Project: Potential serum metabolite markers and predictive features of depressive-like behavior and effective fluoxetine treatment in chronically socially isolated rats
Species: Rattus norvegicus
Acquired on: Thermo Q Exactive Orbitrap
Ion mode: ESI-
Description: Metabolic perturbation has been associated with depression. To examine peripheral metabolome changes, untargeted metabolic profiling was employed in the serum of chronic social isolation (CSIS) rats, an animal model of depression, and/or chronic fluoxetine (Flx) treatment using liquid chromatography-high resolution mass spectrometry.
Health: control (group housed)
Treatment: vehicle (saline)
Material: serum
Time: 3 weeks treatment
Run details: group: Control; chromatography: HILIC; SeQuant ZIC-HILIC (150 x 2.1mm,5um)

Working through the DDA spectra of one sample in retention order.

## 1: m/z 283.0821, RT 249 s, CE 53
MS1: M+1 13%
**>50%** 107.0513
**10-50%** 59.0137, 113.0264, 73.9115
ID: Ion C13H15O7-, likely [M-H]- of C13H16O7; structure open.
Candidates for C13H16O7 [M-H]-, with the chance of each: P-cresol glucuronide, Cc1ccc(OC2OC(C(=O)O)C(O)C(O)C2O)cc1: 43%; 3,4,5-trihydroxy-6-(2-methylphenoxy)oxane-2-carboxylic acid, Cc1ccccc1OC1OC(C(=O)O)C(O)C(O)C1O (in silico): 3%; none of these: 54%
Peak formulas, by exact mass: 59.0137 C2H3O2-; 107.0513 C7H7O-

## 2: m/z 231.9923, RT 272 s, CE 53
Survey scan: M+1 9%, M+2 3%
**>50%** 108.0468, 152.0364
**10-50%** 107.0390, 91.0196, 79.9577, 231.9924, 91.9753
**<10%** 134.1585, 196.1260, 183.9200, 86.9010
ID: Ion C7H6NO6S-, likely [M-H]- of C7H7NO6S; structure open.
Candidates for C7H7NO6S [M-H]-, with the chance of each: Nc1cc(C(=O)O)ccc1OS(=O)(=O)O (in silico): 6%; 3-amino-2-hydroxy-5-sulfobenzoic acid, Nc1cc(S(=O)(=O)O)cc(C(=O)O)c1O: 6%; Nc1ccc(C(=O)O)cc1OS(=O)(=O)O (in silico): 6%; none of these: 82%
Peak formulas, by exact mass: 108.0468 C6H6NO-; 152.0364 C7H6NO3- (loss of SO3); 231.9924 precursor

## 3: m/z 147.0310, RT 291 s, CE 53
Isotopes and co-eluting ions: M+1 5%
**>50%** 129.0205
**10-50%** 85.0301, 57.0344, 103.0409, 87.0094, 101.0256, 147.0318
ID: The ion is C5H7O5-.
Peak formulas, by exact mass: 57.0344 C3H5O- (loss of C2H2O4); 85.0301 C4H5O2- (loss of CH2O3); 87.0094 C3H3O3- (loss of C2H4O2); 101.0256 C4H5O3- (loss of CH2O2); 103.0409 C4H7O3- (loss of CO2); 129.0205 C5H5O4- (loss of H2O); 147.0318 precursor

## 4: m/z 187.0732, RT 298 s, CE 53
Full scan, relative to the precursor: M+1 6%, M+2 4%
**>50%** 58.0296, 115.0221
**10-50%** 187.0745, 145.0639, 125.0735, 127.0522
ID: The ion is C7H11N2O4-. Class: Carboxylic acids and derivatives.
Peak formulas, by exact mass: 58.0296 C2H4NO-; 127.0522 C5H7N2O2- (loss of C2H4O2); 187.0745 precursor

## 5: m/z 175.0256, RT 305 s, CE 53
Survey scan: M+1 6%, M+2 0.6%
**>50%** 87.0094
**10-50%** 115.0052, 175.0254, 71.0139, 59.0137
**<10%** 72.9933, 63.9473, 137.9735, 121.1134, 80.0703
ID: The ion is C6H7O6-.
Peak formulas, by exact mass: 59.0137 C2H3O2-; 71.0139 C3H3O2-; 72.9933 C2HO3-; 87.0094 C3H3O3- (loss of C3H4O3); 175.0254 precursor

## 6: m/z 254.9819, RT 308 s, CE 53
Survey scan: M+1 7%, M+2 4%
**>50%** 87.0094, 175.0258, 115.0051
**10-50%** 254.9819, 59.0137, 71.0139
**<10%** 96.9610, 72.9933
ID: Ion C6H7O9S-, likely [M-H]- of C6H8O9S; structure open.
Candidates for C6H8O9S [M-H]-, with the chance of each: ascorbic acid 2-sulfate, O=C1OC(C(O)CO)C(O)=C1OS(=O)(=O)O: 43%; Ascorbic acid 3-sulfate, O=C1OC(C(O)CO)C(OS(=O)(=O)O)=C1O: 20%; none of these: 37%
Peak formulas, by exact mass: 59.0137 C2H3O2-; 71.0139 C3H3O2-; 72.9933 C2HO3-; 87.0094 C3H3O3-; 96.9610 HO4S-; 175.0258 C6H7O6- (loss of SO3); 254.9819 precursor

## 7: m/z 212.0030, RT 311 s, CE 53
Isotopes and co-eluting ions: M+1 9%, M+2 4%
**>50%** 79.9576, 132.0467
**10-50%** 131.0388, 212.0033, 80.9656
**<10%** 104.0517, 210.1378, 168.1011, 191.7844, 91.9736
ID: The ion is C8H6NO4S-.
Peak formulas, by exact mass: 80.9656 HO3S-; 104.0517 C7H6N-; 131.0388 C8H5NO-•; 132.0467 C8H6NO- (loss of SO3); 212.0033 precursor

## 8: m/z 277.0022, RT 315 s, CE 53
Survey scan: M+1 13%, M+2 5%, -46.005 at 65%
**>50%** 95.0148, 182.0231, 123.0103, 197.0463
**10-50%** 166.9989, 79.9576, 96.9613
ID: The ion is C9H9O8S-. Class: Benzene and substituted derivatives.
Peak formulas, by exact mass: 95.0148 C5H3O2-; 96.9613 HO4S-; 182.0231 C8H6O5-•; 197.0463 C9H9O5- (loss of SO3)

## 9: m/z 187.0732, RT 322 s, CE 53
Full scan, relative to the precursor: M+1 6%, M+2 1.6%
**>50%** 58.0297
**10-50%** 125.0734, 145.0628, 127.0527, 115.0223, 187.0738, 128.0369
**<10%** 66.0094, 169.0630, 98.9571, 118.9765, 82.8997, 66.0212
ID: The ion is C7H11N2O4-. Class: Carboxylic acids and derivatives.
Peak formulas, by exact mass: 58.0297 C2H4NO-; 125.0734 C6H9N2O- (loss of CH2O3); 127.0527 C5H7N2O2- (loss of C2H4O2); 145.0628 C5H9N2O3- (loss of C2H2O); 169.0630 C7H9N2O3- (loss of H2O); 187.0738 precursor

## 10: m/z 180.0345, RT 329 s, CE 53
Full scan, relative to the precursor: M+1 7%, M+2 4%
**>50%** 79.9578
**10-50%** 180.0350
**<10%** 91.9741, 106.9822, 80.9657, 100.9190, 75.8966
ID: Ion C5H10NO4S-, likely [M-H]- of C5H11NO4S; structure open.
Candidates for C5H11NO4S [M-H]-, with the chance of each: Acamprosate, CC(=O)NCCCS(=O)(=O)O: 18%; 2-(propanoylamino)ethanesulfonic acid, CCC(=O)NCCS(=O)(=O)O: 10%; 2-(2-oxopropylamino)ethanesulfonic acid, CC(=O)CNCCS(=O)(=O)O: 5%; none of these: 67%
Peak formulas, by exact mass: 80.9657 HO3S- (loss of C5H9NO); 180.0350 precursor

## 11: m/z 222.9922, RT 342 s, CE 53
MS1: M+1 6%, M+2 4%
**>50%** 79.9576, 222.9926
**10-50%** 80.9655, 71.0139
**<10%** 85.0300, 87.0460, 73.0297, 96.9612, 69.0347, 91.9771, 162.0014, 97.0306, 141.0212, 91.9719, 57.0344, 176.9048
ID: Ion C6H7O7S-, likely [M-H]- of C6H8O7S; structure open.
Peak formulas, by exact mass: 69.0347 C4H5O-; 71.0139 C3H3O2-; 73.0297 C3H5O2-; 80.9655 HO3S-; 85.0300 C4H5O2-; 87.0460 C4H7O2-; 96.9612 HO4S-; 97.0306 C5H5O2-; 222.9926 precursor

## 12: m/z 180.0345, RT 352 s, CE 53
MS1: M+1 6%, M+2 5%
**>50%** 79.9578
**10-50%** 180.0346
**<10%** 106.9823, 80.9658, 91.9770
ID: Ion C5H10NO4S-, likely [M-H]- of C5H11NO4S; structure open.
Candidates for C5H11NO4S [M-H]-, with the chance of each: Acamprosate, CC(=O)NCCCS(=O)(=O)O: 18%; 2-(propanoylamino)ethanesulfonic acid, CCC(=O)NCCS(=O)(=O)O: 10%; 2-(2-oxopropylamino)ethanesulfonic acid, CC(=O)CNCCS(=O)(=O)O: 5%; none of these: 67%
Peak formulas, by exact mass: 80.9658 HO3S- (loss of C5H9NO); 180.0346 precursor

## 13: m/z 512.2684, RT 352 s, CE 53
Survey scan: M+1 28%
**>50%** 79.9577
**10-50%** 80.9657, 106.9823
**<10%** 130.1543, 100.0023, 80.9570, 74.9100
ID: Ion C26H42NO7S-, likely [M-H]- of C26H43NO7S; structure open. Class: Steroids and steroid derivatives.
Candidates for C26H43NO7S [M-H]-, with the chance of each: CC(C=CC(=O)NCCS(=O)(=O)O)C1CCC2C3C(O)C(O)C4CC(O)CCC4(C)C3CCC12C: 9%; CC(CCC(=O)NCCS(=O)(=O)O)C1CCC2C3C(O)C=C4CC(O)CCC4(C)C3CC(O)C12C (in silico): 4%; none of these: 87%
Peak formulas, by exact mass: 80.9657 HO3S-

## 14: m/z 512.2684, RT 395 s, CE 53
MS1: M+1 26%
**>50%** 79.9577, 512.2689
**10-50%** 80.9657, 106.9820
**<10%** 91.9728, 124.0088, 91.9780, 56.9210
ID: Ion C26H42NO7S-, likely [M-H]- of C26H43NO7S; structure open. Class: Steroids and steroid derivatives.
Candidates for C26H43NO7S [M-H]-, with the chance of each: CC(C=CC(=O)NCCS(=O)(=O)O)C1CCC2C3C(O)C(O)C4CC(O)CCC4(C)C3CCC12C: 9%; CC(CCC(=O)NCCS(=O)(=O)O)C1CCC2C3C(O)C=C4CC(O)CCC4(C)C3CC(O)C12C (in silico): 4%; none of these: 87%
Peak formulas, by exact mass: 80.9657 HO3S-; 106.9820 C2H3O3S-; 512.2689 precursor

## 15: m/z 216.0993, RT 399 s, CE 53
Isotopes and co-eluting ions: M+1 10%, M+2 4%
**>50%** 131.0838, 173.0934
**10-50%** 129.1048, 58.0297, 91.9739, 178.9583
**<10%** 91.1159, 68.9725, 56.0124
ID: Acetylcitrulline, CC(=O)NC(CCCNC(N)=O)C(=O)O; C8H15N3O4, [M-H]-. No standard was run. Class: Carboxylic acids and derivatives.
Candidates for C8H15N3O4 [M-H]-, with the chance of each: Acetylcitrulline, CC(=O)NC(CCCNC(N)=O)C(=O)O: 94%; none of these: 6%
Peak formulas, by exact mass: 58.0297 C2H4NO-; 131.0838 C5H11N2O2- (loss of C3H3NO2); 173.0934 C7H13N2O3- (loss of HNCO)

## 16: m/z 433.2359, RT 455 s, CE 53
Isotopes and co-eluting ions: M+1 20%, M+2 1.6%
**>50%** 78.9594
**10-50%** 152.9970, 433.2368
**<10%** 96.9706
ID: Ion C21H38O7P-, likely [M-H]- of C21H39O7P; structure open. Class: Glycerophospholipids.
Peak formulas, by exact mass: 78.9594 O3P-; 152.9970 C3H6O5P-; 433.2368 precursor

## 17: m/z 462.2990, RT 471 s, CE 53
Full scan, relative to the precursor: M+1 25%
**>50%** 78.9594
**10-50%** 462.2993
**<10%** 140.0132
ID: Ion C23H45NO6P-, likely [M-H]- of C23H46NO6P; structure open. Class: Glycerophospholipids.
Peak formulas, by exact mass: 78.9594 O3P-; 140.0132 C2H7NO4P-; 462.2993 precursor

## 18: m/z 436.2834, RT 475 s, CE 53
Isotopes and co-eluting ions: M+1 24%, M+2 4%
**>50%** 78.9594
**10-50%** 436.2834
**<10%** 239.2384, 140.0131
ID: Ion C21H43NO6P-, likely [M-H]- of C21H44NO6P; structure open.
Peak formulas, by exact mass: 78.9594 O3P-; 140.0131 C2H7NO4P-; 239.2384 C16H31O-; 436.2834 precursor

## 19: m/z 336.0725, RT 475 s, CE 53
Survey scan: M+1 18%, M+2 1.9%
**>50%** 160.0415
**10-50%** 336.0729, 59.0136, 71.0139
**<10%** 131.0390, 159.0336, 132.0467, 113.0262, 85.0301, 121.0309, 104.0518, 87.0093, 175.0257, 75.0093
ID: Ion C15H14NO8-, likely [M-H]- of C15H15NO8; structure open. Class: Organooxygen compounds.
Peak formulas, by exact mass: 59.0136 C2H3O2-; 71.0139 C3H3O2-; 85.0301 C4H5O2-; 87.0093 C3H3O3-; 104.0518 C7H6N-; 132.0467 C8H6NO-; 160.0415 C9H6NO2-; 336.0729 precursor

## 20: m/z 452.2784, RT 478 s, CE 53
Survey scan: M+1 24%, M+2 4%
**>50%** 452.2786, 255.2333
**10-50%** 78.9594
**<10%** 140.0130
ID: Fragments are those of a lysophosphatidylethanolamine. Mass fits LPE 16:0, C21H44NO7P, as [M-H]-.
Peak formulas, by exact mass: 78.9594 O3P-; 255.2333 C16H31O2-; 452.2786 precursor

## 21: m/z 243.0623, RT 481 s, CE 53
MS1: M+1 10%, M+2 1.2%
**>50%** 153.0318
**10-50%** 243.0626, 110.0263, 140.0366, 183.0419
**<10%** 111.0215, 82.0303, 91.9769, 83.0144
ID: The ion is C9H11N2O6-. Class: Nucleoside and nucleotide analogues.
Peak formulas, by exact mass: 82.0303 C4H4NO-; 140.0366 C6H6NO3-; 153.0318 C6H5N2O3- (loss of C3H6O3); 183.0419 C7H7N2O4- (loss of C2H4O2); 243.0626 precursor

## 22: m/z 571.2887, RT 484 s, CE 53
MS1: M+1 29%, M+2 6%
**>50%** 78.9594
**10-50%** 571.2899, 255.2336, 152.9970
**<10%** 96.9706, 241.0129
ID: Level 3: LPI 16:0 | C25H49O12P | [M-H]-.
Peak formulas, by exact mass: 78.9594 O3P-; 96.9706 H2O4P-; 152.9970 C3H6O5P-; 241.0129 C6H10O8P-; 255.2336 C16H31O2-; 571.2899 precursor

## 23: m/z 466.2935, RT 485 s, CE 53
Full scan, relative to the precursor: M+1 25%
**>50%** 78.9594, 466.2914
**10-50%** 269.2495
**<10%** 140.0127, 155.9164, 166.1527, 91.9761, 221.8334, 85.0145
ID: Lipid: LPE 17:0 (C22H46NO7P, [M-H]-). Branching and the place of the chain on the backbone are not determined.
Peak formulas, by exact mass: 78.9594 O3P-; 140.0127 C2H7NO4P-; 269.2495 C17H33O2-; 466.2914 precursor

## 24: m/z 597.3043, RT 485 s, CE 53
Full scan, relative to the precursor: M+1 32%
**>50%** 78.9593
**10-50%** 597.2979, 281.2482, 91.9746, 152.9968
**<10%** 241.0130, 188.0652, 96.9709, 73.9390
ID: lysophosphatidylinositol; LPI 18:1; C27H51O12P; [M-H]-. Double-bond position and branching are not determined.
Peak formulas, by exact mass: 78.9593 O3P-; 96.9709 H2O4P-; 152.9968 C3H6O5P-; 241.0130 C6H10O8P-

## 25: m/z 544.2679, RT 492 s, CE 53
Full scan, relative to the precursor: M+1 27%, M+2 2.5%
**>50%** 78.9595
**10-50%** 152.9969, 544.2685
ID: Ion C26H43NO9P-, likely [M-H]- of C26H44NO9P; structure open.
Peak formulas, by exact mass: 78.9595 O3P-; 152.9969 C3H6O5P-; 544.2685 precursor

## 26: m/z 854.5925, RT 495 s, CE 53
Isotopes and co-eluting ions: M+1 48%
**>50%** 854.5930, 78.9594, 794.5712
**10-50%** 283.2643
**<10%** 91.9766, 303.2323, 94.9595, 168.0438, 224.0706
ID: phosphatidylcholine; PC 18:0_20:4; C46H84NO8P; [M+HCOO]-. Chain lengths come from the fragments; sn-positions and double-bond positions are open.
Peak formulas, by exact mass: 78.9594 O3P-; 168.0438 C4H11NO4P-; 283.2643 C18H35O2-; 794.5712 C45H81NO8P- (loss of C2H4O2); 854.5930 precursor

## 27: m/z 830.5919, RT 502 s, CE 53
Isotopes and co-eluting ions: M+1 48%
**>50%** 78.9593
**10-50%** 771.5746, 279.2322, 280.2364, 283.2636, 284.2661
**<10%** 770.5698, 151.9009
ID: Level 3: PC 18:0_18:2 | C44H84NO8P | [M+HCOO]-.
Peak formulas, by exact mass: 78.9593 O3P-

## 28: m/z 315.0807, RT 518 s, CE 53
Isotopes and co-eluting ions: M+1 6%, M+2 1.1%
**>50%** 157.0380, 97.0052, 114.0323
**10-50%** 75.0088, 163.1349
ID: The ion is C8H11N8O6-.
Peak formulas, by exact mass: 75.0088 C2H3O3-; 97.0052 C3HN2O2-; 157.0380 C4H5N4O3-

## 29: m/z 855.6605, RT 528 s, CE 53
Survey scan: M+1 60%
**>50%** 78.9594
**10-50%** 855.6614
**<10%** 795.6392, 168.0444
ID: [M+HCOO]- of SM 42:3;O2, C47H91N2O6P.
Peak formulas, by exact mass: 78.9594 O3P-; 795.6392 C46H88N2O6P- (loss of C2H4O2); 855.6614 precursor
